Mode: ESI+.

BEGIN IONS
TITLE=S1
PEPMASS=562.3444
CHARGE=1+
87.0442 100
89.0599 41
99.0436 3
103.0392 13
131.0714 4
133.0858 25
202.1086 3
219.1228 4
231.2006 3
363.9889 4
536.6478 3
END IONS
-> C24H52NO13+; most likely C24H48O13 as [M+NH4]+. No structure assigned. Likely class: Organooxygen compounds. Retention 140 s.
Peak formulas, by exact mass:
87.0442 C4H7O2+
89.0599 C4H9O2+
103.0392 C4H7O3+
131.0714 C6H11O3+
133.0858 C6H13O3+
Structure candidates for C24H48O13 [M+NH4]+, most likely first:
CC(=O)OCCOCCOCCOCCOCCOCCOCCOCCOCCOCCOCCO (in silico) 0.22
other 0.78

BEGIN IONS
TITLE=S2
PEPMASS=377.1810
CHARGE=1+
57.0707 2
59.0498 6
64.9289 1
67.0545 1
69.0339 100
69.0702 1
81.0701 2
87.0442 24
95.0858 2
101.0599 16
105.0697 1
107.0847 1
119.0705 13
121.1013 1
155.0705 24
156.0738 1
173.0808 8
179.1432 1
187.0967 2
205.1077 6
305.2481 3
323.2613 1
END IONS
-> C17H29O9+; most likely C17H28O9 as [M+H]+. No structure assigned. Likely class: Carboxylic acids and derivatives. Retention 186 s.
Peak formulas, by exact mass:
59.0498 C3H7O+
69.0339 C4H5O+
87.0442 C4H7O2+
101.0599 C5H9O2+
119.0705 C5H11O3+
155.0705 C8H11O3+
173.0808 C8H13O4+
205.1077 C9H17O5+
Structure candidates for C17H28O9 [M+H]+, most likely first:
COC(=O)CC(C)OC(=O)CC(C)OC(=O)CC(C)OC(=O)CC(C)O (in silico) 0.15
COC(C)CC(=O)OC(C)CC(=O)OC(C)CC(=O)OC(C)CC(=O)O (in silico) 0.03
other 0.82

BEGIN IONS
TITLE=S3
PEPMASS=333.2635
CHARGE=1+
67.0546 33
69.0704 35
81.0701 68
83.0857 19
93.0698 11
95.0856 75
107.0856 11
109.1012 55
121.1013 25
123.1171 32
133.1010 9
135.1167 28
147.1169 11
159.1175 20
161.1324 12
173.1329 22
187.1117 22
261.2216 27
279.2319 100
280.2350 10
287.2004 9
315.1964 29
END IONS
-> The ion is C18H37O5+. Likely class: Fatty Acyls. Retention 183 s.
Peak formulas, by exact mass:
67.0546 C5H7+
69.0704 C5H9+
81.0701 C6H9+
83.0857 C6H11+
93.0698 C7H9+
95.0856 C7H11+
107.0856 C8H11+
109.1012 C8H13+
121.1013 C9H13+
123.1171 C9H15+
133.1010 C10H13+
135.1167 C10H15+
147.1169 C11H15+
159.1175 C12H15+
161.1324 C12H17+
173.1329 C13H17+
261.2216 C18H29O+ loss of H8O4
279.2319 C18H31O2+ loss of 3 H2O

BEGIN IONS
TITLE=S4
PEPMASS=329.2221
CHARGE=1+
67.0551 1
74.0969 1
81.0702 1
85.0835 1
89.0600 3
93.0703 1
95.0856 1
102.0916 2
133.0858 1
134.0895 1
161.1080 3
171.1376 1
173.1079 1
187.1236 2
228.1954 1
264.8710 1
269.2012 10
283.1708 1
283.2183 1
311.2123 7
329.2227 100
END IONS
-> C20H29N2O2+; most likely C20H28N2O2 as [M+H]+. No structure assigned. Retention 174 s.
Peak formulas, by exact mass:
67.0551 C5H7+
74.0969 C4H12N+
81.0702 C6H9+
93.0703 C7H9+
95.0856 C7H11+
102.0916 C5H12NO+
161.1080 C10H13N2+
171.1376 C10H19O2+
173.1079 C11H13N2+
187.1236 C12H15N2+
269.2012 C18H25N2+ loss of C2H4O2
283.1708 C19H23O2+ loss of CH6N2
283.2183 C19H27N2+ loss of CH2O2
311.2123 C20H27N2O+ loss of H2O
329.2227 C20H29N2O2+ precursor
Structure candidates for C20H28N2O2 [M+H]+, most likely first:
CC12CCC3C(CCC4C(O)c5[nH]ncc5CC43C)C1CCC2=O 0.17
CC12CCC3C(CCC4Cc5[nH]ncc5CC43C)C1CC(O)C2=O 0.08
C=C1CCC2C(O)C(C3(C)Cc4cn[nH]c4CC3C=O)CCC12C 0.07
other 0.68

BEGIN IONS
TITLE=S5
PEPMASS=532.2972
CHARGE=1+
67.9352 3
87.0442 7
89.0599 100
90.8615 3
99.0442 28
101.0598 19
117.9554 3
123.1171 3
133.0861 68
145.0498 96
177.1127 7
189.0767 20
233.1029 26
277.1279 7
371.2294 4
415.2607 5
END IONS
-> C22H46NO13+; most likely C22H42O13 as [M+NH4]+. No structure assigned. Retention 129 s.
Peak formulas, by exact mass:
87.0442 C4H7O2+
89.0599 C4H9O2+
99.0442 C5H7O2+
101.0598 C5H9O2+
133.0861 C6H13O3+
145.0498 C6H9O4+
177.1127 C8H17O4+
189.0767 C8H13O5+
233.1029 C10H17O6+
277.1279 C12H21O7+
Structure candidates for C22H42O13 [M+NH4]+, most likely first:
O=C(O)CCC(=O)OCCOCCOCCOCCOCCOCCOCCOCCOCCO (in silico) 0.16
other 0.84

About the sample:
Source given for the study: environmental samples
Mass spectrometer: Q Exactive
Preparation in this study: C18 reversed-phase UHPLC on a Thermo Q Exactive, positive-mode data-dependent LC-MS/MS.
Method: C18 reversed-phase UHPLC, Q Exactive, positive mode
Title: EMP 500 Metabolomics
Accession: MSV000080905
